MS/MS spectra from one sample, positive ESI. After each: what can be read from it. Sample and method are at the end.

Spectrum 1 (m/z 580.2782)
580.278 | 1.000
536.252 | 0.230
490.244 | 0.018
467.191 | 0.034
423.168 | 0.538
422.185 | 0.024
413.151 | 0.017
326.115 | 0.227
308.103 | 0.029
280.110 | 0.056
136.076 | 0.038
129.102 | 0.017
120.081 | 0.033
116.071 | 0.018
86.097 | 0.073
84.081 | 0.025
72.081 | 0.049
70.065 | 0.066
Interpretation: C25H43N5NaO7S+; most likely C25H43N5O7S as [M+Na]+. No structure assigned. Class: Polypeptides. Another ion of the same compound would help confirm this. (p = 0.92). RT 8.7 min. Energy setting: 30.
Peak assignments: 70.065 = C4H8N+ | 72.081 = C4H10N+ | 84.081 = C5H10N+ | 86.097 = C5H12N+ | 120.081 = C8H10N+ | 136.076 = C8H10NO+ | 326.115 = C12H21N3NaO4S+ | 422.185 = C19H28N5O4S+ | 423.168 = C17H28N4NaO5S+ | 536.252 = C23H39N5NaO6S+ (loss of C2H4O) | 580.278 = C25H43N5NaO7S+ precursor

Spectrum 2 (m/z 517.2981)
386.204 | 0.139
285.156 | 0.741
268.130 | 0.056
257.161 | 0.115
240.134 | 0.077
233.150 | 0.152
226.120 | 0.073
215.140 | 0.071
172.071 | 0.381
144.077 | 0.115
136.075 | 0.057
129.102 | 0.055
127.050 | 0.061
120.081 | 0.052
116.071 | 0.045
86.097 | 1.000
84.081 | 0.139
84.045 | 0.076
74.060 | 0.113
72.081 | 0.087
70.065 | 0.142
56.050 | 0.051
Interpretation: C22H41N6O8+; most likely C22H40N6O8 as [M+H]+. No structure assigned. (p = 0.98). RT 8.7 min. Energy setting: 30.
Peak assignments: 56.050 = C3H6N+ | 70.065 = C4H8N+ | 72.081 = C4H10N+ | 74.060 = C3H8NO+ | 84.045 = C4H6NO+ | 84.081 = C5H10N+ | 86.097 = C5H12N+ | 116.071 = C5H10NO2+ | 120.081 = C8H10N+ | 127.050 = C5H7N2O2+ | 129.102 = C6H13N2O+ | 136.075 = C8H10NO+ | 144.077 = C5H10N3O2+ | 172.071 = C6H10N3O3+ | 215.140 = C10H19N2O3+ | 226.120 = C10H16N3O3+ | 240.134 = C11H18N3O3+ | 257.161 = C11H21N4O3+ | 268.130 = C12H18N3O4+ | 285.156 = C12H21N4O4+ | 386.204 = C16H28N5O6+

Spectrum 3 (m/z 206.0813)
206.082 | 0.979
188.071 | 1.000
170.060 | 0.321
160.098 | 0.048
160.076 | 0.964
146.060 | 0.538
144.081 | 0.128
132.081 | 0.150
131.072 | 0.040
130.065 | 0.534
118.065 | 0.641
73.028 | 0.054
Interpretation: [M+H]+ of Indolelactic acid (C11H11NO3); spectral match. [nH]1cc(CC(O)C(=O)O)c2ccccc12. Class: Organoheterocyclic compounds / Indoles and derivatives. RT 8.7 min. Energy setting: 30.
Peak assignments: 118.065 = C8H8N+ (*c1c[nH]c2ccccc12) | 130.065 = C9H8N+ indolylmethyl (quinolinium) | 132.081 = C9H10N+ (*Cc1c[nH]c2ccccc12) | 144.081 = C10H10N+ (loss of CH2O3) | 146.060 = C9H8NO+ (loss of C2H4O2) | 160.076 = C10H10NO+ (loss of CH2O2) | 170.060 = C11H8NO+ (loss of 2 H2O) | 188.071 = C11H10NO2+ (loss of H2O) | 206.082 = C11H12NO3+ precursor

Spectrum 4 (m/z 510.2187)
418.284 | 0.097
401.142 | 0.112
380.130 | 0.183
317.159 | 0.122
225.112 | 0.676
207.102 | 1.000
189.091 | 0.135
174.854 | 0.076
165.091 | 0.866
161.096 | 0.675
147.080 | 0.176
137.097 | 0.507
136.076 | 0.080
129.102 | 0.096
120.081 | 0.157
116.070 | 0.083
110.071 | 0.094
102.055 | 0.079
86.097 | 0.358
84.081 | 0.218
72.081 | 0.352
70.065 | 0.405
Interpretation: Ion formula C21H36NO13+; adduct and structure open. (p = 0.97). RT 8.6 min. Energy setting: 30.
Peak assignments: 137.097 = C9H13O+ | 147.080 = C10H11O+ | 161.096 = C11H13O+ | 165.091 = C10H13O2+ | 189.091 = C12H13O2+ | 207.102 = C12H15O3+ | 225.112 = C12H17O4+ | 317.159 = C15H25O7+

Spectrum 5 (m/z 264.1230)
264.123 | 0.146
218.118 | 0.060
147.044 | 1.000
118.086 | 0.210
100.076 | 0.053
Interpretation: C14H18NO4+; most likely C14H17NO4 as [M+H]+. No structure assigned. (p = 0.74). RT 8.7 min. Energy setting: 30.
Chance of each structure for C14H17NO4 [M+H]+: CN(CCCC(=O)O)C(=O)C=Cc1ccc(O)cc1 (24%) | other (76%)
Peak assignments: 100.076 = C5H10NO+ | 118.086 = C5H12NO2+ | 147.044 = C9H7O2+ | 218.118 = C13H16NO2+ (loss of CH2O2) | 264.123 = C14H18NO4+ precursor

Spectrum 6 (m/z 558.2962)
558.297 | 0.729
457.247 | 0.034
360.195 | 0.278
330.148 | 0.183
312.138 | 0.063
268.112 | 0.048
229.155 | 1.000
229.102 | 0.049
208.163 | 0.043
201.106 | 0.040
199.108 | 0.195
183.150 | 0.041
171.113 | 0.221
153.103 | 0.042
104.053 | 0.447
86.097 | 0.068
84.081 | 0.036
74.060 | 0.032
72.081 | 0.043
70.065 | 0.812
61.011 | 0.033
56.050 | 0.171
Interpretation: C25H44N5O7S+; most likely C25H43N5O7S as [M+H]+. No structure assigned. Class: Polypeptides. (p = 0.98). RT 8.7 min. Energy setting: 30.
Chance of each structure for C25H43N5O7S [M+H]+: CCC(C)C(NC(=O)C1CCCN1C(=O)C(CCSC)NC(=O)C1CCCN1C(=O)C(N)C(C)O)C(=O)O (in silico) (18%) | other (82%)
Peak assignments: 56.050 = C3H6N+ | 70.065 = C4H8N+ | 72.081 = C4H10N+ | 86.097 = C5H12N+ | 104.053 = C4H10NS+ | 153.103 = C8H13N2O+ | 171.113 = C8H15N2O2+ | 183.150 = C10H19N2O+ | 199.108 = C9H15N2O3+ | 201.106 = C9H17N2OS+ | 229.155 = C11H21N2O3+ | 312.138 = C14H22N3O3S+ | 330.148 = C14H24N3O4S+ | 558.297 = C25H44N5O7S+ precursor

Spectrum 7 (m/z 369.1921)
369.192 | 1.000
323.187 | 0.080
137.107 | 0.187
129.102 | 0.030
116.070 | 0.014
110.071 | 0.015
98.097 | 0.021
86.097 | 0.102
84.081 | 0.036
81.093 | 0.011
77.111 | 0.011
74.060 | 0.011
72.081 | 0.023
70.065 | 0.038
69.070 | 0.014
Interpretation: Tentative composition C20H25N4O3+. (p = 0.86). RT 8.8 min. Energy setting: 30.
Peak assignments: 69.070 = C5H9+ | 70.065 = C4H8N+ | 72.081 = C4H10N+ | 74.060 = C3H8NO+ | 84.081 = C5H10N+ | 86.097 = C5H12N+ | 98.097 = C6H12N+ | 110.071 = C5H8N3+ | 116.070 = C5H10NO2+ | 129.102 = C6H13N2O+ | 137.107 = C8H13N2+ | 323.187 = C19H23N4O+ (loss of CH2O2) | 369.192 = C20H25N4O3+ precursor

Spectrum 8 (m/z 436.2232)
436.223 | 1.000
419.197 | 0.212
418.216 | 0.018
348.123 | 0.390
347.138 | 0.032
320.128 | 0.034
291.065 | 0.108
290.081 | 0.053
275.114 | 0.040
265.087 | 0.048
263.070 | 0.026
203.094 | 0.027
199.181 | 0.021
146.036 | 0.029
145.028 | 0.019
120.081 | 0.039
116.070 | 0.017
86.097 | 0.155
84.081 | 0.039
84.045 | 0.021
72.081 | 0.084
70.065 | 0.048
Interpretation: C25H30N3O4+; most likely C25H29N3O4 as [M+H]+. No structure assigned. (p = 0.87). RT 8.7 min. Energy setting: 30.
Chance of each structure for C25H29N3O4 [M+H]+: Cadabicine, O=C1C=Cc2ccc(O)c(c2)Oc2ccc(cc2)C=CC(=O)NCCCNCCCCN1 (22%) | O=C1C=Cc2ccc(cc2)Oc2cc(ccc2O)C=CC(=O)NCCCNCCCCN1 (in silico) (6%) | other (72%)
Peak assignments: 70.065 = C4H8N+ | 72.081 = C4H10N+ | 84.045 = C4H6NO+ | 84.081 = C5H10N+ | 86.097 = C5H12N+ | 116.070 = C5H10NO2+ | 120.081 = C8H10N+ | 145.028 = C9H5O2+ | 199.181 = C11H23N2O+ | 263.070 = C17H11O3+ | 290.081 = C18H12NO3+ | 291.065 = C18H11O4+ | 320.128 = C20H18NO3+ | 347.138 = C21H19N2O3+ (loss of C4H11NO) | 348.123 = C21H18NO4+ (loss of C4H12N2) | 419.197 = C25H27N2O4+ (loss of NH3) | 436.223 = C25H30N3O4+ precursor

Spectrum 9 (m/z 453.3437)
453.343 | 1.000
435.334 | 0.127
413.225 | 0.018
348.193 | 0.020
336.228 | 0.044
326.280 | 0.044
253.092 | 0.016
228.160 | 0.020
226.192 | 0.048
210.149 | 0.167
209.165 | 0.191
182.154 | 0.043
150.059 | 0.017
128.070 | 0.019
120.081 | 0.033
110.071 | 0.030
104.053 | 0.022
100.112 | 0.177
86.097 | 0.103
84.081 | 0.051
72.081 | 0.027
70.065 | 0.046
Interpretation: Ion formula C24H45N4O4+; adduct and structure open. Class: Lactams. (p = 1.00). RT 8.6 min. Energy setting: 30.
Peak assignments: 70.065 = C4H8N+ | 72.081 = C4H10N+ | 84.081 = C5H10N+ | 86.097 = C5H12N+ | 100.112 = C6H14N+ | 110.071 = C5H8N3+ | 120.081 = C8H10N+ | 128.070 = C6H10NO2+ | 182.154 = C11H20NO+ | 209.165 = C12H21N2O+ | 210.149 = C12H20NO2+ | 226.192 = C12H24N3O+ | 228.160 = C12H22NO3+ | 326.280 = C18H36N3O2+ | 336.228 = C18H30N3O3+ | 435.334 = C24H43N4O3+ (loss of H2O) | 453.343 = C24H45N4O4+ precursor

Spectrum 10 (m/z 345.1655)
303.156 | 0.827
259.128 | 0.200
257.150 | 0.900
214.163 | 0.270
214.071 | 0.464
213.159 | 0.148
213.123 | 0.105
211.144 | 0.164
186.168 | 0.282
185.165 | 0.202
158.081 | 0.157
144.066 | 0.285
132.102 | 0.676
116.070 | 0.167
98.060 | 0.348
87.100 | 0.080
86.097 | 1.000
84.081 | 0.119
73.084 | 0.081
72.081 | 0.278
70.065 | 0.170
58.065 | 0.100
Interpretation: C15H25N2O7+; most likely C15H24N2O7 as [M+H]+. No structure assigned. Class: Carboxylic acids and derivatives. (p = 0.94). RT 8.8 min. Energy setting: 30.
Peak assignments: 58.065 = C3H8N+ | 70.065 = C4H8N+ | 72.081 = C4H10N+ | 84.081 = C5H10N+ | 86.097 = C5H12N+ | 98.060 = C5H8NO+ | 116.070 = C5H10NO2+ | 132.102 = C6H14NO2+ | 144.066 = C6H10NO3+ | 158.081 = C7H12NO3+ | 185.165 = C10H21N2O+ | 211.144 = C11H19N2O2+ | 213.123 = C10H17N2O3+ | 213.159 = C11H21N2O2+ | 214.071 = C9H12NO5+ | 257.150 = C12H21N2O4+ (loss of C3H4O3) | 259.128 = C11H19N2O5+ (loss of C4H6O2) | 303.156 = C13H23N2O6+ (loss of C2H2O)

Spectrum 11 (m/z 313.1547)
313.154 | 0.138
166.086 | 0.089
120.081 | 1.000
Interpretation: Phe-Phe, NC(Cc1ccccc1)C(=O)NC(Cc1ccccc1)C(=O)O or a close isomer (C18H20N2O3, [M+H]+). Class: Carboxylic acids and derivatives. (p = 0.96). RT 8.7 min. Energy setting: 30.
Chance of each structure for C18H20N2O3 [M+H]+: Phe-Phe, NC(Cc1ccccc1)C(=O)NC(Cc1ccccc1)C(=O)O (96%) | other (4%)
Peak assignments: 120.081 = C8H10N+ | 166.086 = C9H12NO2+ | 313.154 = C18H21N2O3+ precursor

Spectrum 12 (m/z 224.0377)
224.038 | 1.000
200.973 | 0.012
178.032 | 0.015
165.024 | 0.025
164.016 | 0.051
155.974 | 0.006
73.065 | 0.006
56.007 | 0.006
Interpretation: C10H10NO3S+; most likely C10H9NO3S as [M+H]+. No structure assigned. (p = 0.92). RT 8.8 min. Energy setting: 30.
Peak assignments: 164.016 = C8H6NOS+ (loss of C2H4O2) | 165.024 = C8H7NOS+• | 178.032 = C9H8NOS+ (loss of CH2O2) | 224.038 = C10H10NO3S+ precursor

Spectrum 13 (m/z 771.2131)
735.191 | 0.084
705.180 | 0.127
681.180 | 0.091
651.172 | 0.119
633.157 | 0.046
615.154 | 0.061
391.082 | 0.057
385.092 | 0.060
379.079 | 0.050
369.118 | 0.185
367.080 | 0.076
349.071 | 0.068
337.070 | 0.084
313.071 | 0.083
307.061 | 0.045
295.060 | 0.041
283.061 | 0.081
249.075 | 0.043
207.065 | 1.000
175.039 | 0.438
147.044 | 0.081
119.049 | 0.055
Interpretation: Ion formula C37H39O18+; adduct and structure open. Class: Flavonoids. (p = 0.99). RT 8.7 min. Energy setting: 30.
Peak assignments: 119.049 = C8H7O+ | 147.044 = C9H7O2+ | 175.039 = C10H7O3+ | 207.065 = C11H11O4+ | 249.075 = C13H13O5+ | 283.061 = C16H11O5+ | 295.060 = C17H11O5+ | 307.061 = C18H11O5+ | 313.071 = C17H13O6+ | 337.070 = C19H13O6+ | 349.071 = C20H13O6+ | 367.080 = C20H15O7+ | 369.118 = C17H21O9+ | 385.092 = C20H17O8+ | 391.082 = C22H15O7+ | 651.172 = C33H31O14+ | 681.180 = C34H33O15+ (loss of C3H6O3) | 705.180 = C36H33O15+ (loss of CH6O3) | 735.191 = C37H35O16+ (loss of 2 H2O)

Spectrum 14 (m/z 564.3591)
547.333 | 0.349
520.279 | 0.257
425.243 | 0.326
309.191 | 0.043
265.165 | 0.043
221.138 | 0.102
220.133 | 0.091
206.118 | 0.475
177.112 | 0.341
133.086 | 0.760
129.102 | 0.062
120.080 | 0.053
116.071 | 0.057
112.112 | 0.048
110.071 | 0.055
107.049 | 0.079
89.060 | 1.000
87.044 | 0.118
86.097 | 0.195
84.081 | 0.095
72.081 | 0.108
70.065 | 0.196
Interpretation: Ion formula C24H54NO13+; adduct and structure open. (p = 0.91). RT 8.6 min. Energy setting: 30.
Peak assignments: 87.044 = C4H7O2+ | 89.060 = C4H9O2+ | 107.049 = C7H7O+ | 133.086 = C6H13O3+ | 177.112 = C8H17O4+ | 206.118 = C12H16NO2+ | 220.133 = C13H18NO2+ | 221.138 = C10H21O5+ | 265.165 = C12H25O6+ | 309.191 = C14H29O7+ | 547.333 = C24H51O13+ (loss of NH3)

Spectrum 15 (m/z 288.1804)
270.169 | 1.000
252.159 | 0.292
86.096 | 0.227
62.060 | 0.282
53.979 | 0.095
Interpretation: Ion formula C14H26NO5+; adduct and structure open. (p = 0.99). RT 8.6 min. Energy setting: 30.
Peak assignments: 62.060 = C2H8NO+ | 86.096 = C5H12N+ | 252.159 = C14H22NO3+ (loss of 2 H2O) | 270.169 = C14H24NO4+ (loss of H2O)

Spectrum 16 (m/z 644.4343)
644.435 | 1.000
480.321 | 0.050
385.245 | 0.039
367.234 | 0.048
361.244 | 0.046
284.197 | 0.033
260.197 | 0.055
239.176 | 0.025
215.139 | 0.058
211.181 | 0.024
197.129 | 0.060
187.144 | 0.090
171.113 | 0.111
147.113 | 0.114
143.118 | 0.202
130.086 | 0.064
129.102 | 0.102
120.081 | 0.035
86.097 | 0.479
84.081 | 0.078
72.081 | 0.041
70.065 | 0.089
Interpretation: C30H58N7O8+; most likely C30H57N7O8 as [M+H]+. No structure assigned. Class: Carboxylic acids and derivatives. (p = 0.97). RT 8.7 min. Energy setting: 30.
Peak assignments: 70.065 = C4H8N+ | 72.081 = C4H10N+ | 84.081 = C5H10N+ | 86.097 = C5H12N+ | 120.081 = C8H10N+ | 129.102 = C6H13N2O+ | 130.086 = C6H12NO2+ | 143.118 = C7H15N2O+ | 147.113 = C6H15N2O2+ | 171.113 = C8H15N2O2+ | 187.144 = C9H19N2O2+ | 197.129 = C10H17N2O2+ | 211.181 = C12H23N2O+ | 215.139 = C10H19N2O3+ | 239.176 = C13H23N2O2+ | 260.197 = C12H26N3O3+ | 284.197 = C14H26N3O3+ | 361.244 = C16H33N4O5+ | 385.245 = C18H33N4O5+ | 644.435 = C30H58N7O8+ precursor

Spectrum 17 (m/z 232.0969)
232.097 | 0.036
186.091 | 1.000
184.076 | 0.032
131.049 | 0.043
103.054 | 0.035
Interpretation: Ion formula C13H14NO3+; adduct and structure open. Class: Carboxylic acids and derivatives. (p = 0.99). RT 8.8 min. Energy setting: 30.
Chance of each structure for C13H13NO3 [M+H]+: 2-(furan-2-ylamino)-3-phenylpropanoic acid, O=C(O)C(Cc1ccccc1)Nc1ccco1 (8%) | O=C(O)C(Cc1ccccc1)N1CC=CC1=O (in silico) (4%) | other (88%)
Peak assignments: 131.049 = C9H7O+ | 186.091 = C12H12NO+ (loss of CH2O2) | 232.097 = C13H14NO3+ precursor

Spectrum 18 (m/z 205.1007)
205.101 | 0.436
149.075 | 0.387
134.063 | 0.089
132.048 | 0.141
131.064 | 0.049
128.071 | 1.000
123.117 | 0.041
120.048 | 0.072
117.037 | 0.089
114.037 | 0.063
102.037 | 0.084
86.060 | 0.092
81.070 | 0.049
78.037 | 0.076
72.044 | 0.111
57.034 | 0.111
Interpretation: Ion formula C8H17N2O2S+; adduct and structure open. Class: Carboxylic acids and derivatives. (p = 0.97). RT 8.8 min. Energy setting: 30.
Peak assignments: 57.034 = C3H5O+ | 72.044 = C3H6NO+ | 78.037 = C2H8NS+ | 81.070 = C6H9+ | 86.060 = C4H8NO+ | 102.037 = C4H8NS+ | 114.037 = C5H8NS+ (loss of C3H9NO2) | 117.037 = C5H9OS+ (loss of C3H8N2O) | 120.048 = C4H10NOS+ (loss of C4H7NO) | 128.071 = C6H10NO2+ (loss of C2H7NS) | 131.064 = C5H11N2S+ (loss of C3H6O2) | 132.048 = C5H10NOS+ (loss of C3H7NO) | 134.063 = C5H12NOS+ (loss of C3H5NO) | 149.075 = C5H13N2OS+ (loss of C3H4O) | 205.101 = C8H17N2O2S+ precursor

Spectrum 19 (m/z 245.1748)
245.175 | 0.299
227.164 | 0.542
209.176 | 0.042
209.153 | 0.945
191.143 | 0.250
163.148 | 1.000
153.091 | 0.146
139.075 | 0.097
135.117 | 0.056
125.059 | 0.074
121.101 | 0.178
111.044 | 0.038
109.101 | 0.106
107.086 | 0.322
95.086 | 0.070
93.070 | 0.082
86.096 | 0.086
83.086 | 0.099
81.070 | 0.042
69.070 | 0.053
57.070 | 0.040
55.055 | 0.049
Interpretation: Level 3: related to the [M+H]+ ion of 3-hydroxylauric acid, CCCCCCCCCC(O)CC(=O)O, with +CO (+27.9949 Da). Formula C13H24O4, [M+H]+. The formula is firmer than the structure. RT 8.8 min. Energy setting: 30.
Peak assignments: 81.070 = C6H9+ | 83.086 = C6H11+ | 93.070 = C7H9+ | 95.086 = C7H11+ | 107.086 = C8H11+ | 109.101 = C8H13+ | 111.044 = C6H7O2+ | 121.101 = C9H13+ | 125.059 = C7H9O2+ | 135.117 = C10H15+ | 163.148 = C12H19+ (loss of CH6O4) | 191.143 = C13H19O+ (loss of 3 H2O) | 209.153 = C13H21O2+ (loss of 2 H2O) | 227.164 = C13H23O3+ (loss of H2O) | 245.175 = C13H25O4+ precursor

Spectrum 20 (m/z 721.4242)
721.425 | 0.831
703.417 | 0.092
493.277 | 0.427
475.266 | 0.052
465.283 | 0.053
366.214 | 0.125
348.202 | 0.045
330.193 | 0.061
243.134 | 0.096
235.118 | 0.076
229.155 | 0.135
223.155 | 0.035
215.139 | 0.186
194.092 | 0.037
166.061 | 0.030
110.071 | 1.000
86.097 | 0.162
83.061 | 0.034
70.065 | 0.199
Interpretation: C34H57N8O9+; most likely C34H56N8O9 as [M+H]+. No structure assigned. (p = 0.92). RT 8.7 min. Energy setting: 30.
Peak assignments: 70.065 = C4H8N+ | 86.097 = C5H12N+ | 110.071 = C5H8N3+ | 215.139 = C10H19N2O3+ | 229.155 = C11H21N2O3+ | 243.134 = C11H19N2O4+ | 330.193 = C17H24N5O2+ | 348.202 = C16H30NO7+ | 366.214 = C17H28N5O4+ | 465.283 = C22H37N6O5+ | 493.277 = C23H37N6O6+ | 721.425 = C34H57N8O9+ precursor

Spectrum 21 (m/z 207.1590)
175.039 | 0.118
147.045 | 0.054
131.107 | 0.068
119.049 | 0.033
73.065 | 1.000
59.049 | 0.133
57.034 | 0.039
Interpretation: C10H23O4+; most likely C10H22O4 as [M+H]+. No structure assigned. Class: Organooxygen compounds. (p = 0.92). RT 8.8 min. Energy setting: 30.
Chance of each structure for C10H22O4 [M+H]+: COCC(C)OCC(C)OCC(C)O (41%) | 2-[2-(2-methoxypropoxy)propoxy]propan-1-ol, COC(C)COC(C)COC(C)CO (8%) | 3-[3-(3-methoxypropoxy)propoxy]propan-1-ol, COCCCOCCCOCCCO (5%) | other (46%)
Peak assignments: 59.049 = C3H7O+ | 73.065 = C4H9O+ | 131.107 = C7H15O2+ (loss of C3H8O2)

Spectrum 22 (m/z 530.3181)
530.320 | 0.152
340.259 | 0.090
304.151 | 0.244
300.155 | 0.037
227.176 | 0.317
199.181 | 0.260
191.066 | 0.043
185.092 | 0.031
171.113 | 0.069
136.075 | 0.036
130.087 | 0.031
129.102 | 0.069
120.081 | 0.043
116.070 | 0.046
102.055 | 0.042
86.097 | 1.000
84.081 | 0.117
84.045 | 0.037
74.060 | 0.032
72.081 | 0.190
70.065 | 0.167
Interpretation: C24H44N5O8+; most likely C24H43N5O8 as [M+H]+. No structure assigned. (p = 0.97). RT 8.8 min. Energy setting: 30.
Peak assignments: 70.065 = C4H8N+ | 72.081 = C4H10N+ | 84.081 = C5H10N+ | 86.097 = C5H12N+ | 102.055 = C4H8NO2+ | 116.070 = C5H10NO2+ | 120.081 = C8H10N+ | 129.102 = C6H13N2O+ | 171.113 = C8H15N2O2+ | 191.066 = C6H11N2O5+ | 199.181 = C11H23N2O+ | 227.176 = C12H23N2O2+ | 304.151 = C12H22N3O6+ | 340.259 = C18H34N3O3+ | 530.320 = C24H44N5O8+ precursor

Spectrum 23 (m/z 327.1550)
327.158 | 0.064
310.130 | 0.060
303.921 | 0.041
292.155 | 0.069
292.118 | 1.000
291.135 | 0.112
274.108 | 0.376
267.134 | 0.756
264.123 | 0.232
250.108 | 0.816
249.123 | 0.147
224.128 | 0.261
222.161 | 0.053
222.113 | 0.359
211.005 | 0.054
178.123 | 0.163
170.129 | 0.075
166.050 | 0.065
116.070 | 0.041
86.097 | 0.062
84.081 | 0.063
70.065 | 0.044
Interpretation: Tentative composition C15H23N2O6+. (p = 0.52). RT 8.6 min. Energy setting: 30.
Peak assignments: 70.065 = C4H8N+ | 84.081 = C5H10N+ | 86.097 = C5H12N+ | 116.070 = C5H10NO2+ | 166.050 = C8H8NO3+ | 178.123 = C11H16NO+ | 222.113 = C12H16NO3+ | 224.128 = C12H18NO3+ | 249.123 = C13H17N2O3+ (loss of C2H6O3) | 250.108 = C13H16NO4+ (loss of C2H7NO2) | 264.123 = C14H18NO4+ (loss of CH5NO2) | 267.134 = C13H19N2O4+ (loss of C2H4O2) | 274.108 = C15H16NO4+ (loss of 2 H2O + NH3) | 292.118 = C15H18NO5+ (loss of H2O + NH3) | 310.130 = C15H20NO6+ (loss of NH3) | 327.158 = C15H23N2O6+ precursor

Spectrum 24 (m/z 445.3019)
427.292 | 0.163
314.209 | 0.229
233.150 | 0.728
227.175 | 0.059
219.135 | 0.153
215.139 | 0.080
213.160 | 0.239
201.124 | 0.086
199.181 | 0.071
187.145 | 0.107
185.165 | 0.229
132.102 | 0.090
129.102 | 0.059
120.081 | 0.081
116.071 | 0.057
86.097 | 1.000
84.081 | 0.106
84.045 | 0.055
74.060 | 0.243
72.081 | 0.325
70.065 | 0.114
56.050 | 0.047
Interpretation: C21H41N4O6+; most likely C21H40N4O6 as [M+H]+. No structure assigned. (p = 0.98). RT 8.6 min. Energy setting: 30.
Peak assignments: 56.050 = C3H6N+ | 70.065 = C4H8N+ | 72.081 = C4H10N+ | 74.060 = C3H8NO+ | 84.045 = C4H6NO+ | 84.081 = C5H10N+ | 86.097 = C5H12N+ | 116.071 = C5H10NO2+ | 120.081 = C8H10N+ | 129.102 = C6H13N2O+ | 132.102 = C6H14NO2+ | 185.165 = C10H21N2O+ | 187.145 = C9H19N2O2+ | 199.181 = C11H23N2O+ | 201.124 = C9H17N2O3+ | 213.160 = C11H21N2O2+ | 215.139 = C10H19N2O3+ | 219.135 = C9H19N2O4+ | 227.175 = C12H23N2O2+ | 233.150 = C10H21N2O4+ | 427.292 = C21H39N4O5+ (loss of H2O)

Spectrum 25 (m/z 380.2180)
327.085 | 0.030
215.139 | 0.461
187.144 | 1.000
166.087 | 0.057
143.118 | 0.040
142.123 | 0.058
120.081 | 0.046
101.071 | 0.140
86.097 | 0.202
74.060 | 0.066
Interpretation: C19H30N3O5+; most likely C19H29N3O5 as [M+H]+. No structure assigned. Class: Polypeptides. (p = 1.00). RT 8.6 min. Energy setting: 30.
Chance of each structure for C19H29N3O5 [M+H]+: Thr-Ile-Phe, CCC(C)C(NC(=O)C(N)C(C)O)C(=O)NC(Cc1ccccc1)C(=O)O (44%) | Thr-Leu-Phe, CC(C)CC(NC(=O)C(N)C(C)O)C(=O)NC(Cc1ccccc1)C(=O)O (7%) | other (49%)
Peak assignments: 74.060 = C3H8NO+ | 86.097 = C5H12N+ | 101.071 = C4H9N2O+ | 120.081 = C8H10N+ | 142.123 = C8H16NO+ | 143.118 = C7H15N2O+ | 166.087 = C9H12NO2+ | 187.144 = C9H19N2O2+ | 215.139 = C10H19N2O3+

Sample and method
Acquired on: Thermo Q Exactive Orbitrap
Sample: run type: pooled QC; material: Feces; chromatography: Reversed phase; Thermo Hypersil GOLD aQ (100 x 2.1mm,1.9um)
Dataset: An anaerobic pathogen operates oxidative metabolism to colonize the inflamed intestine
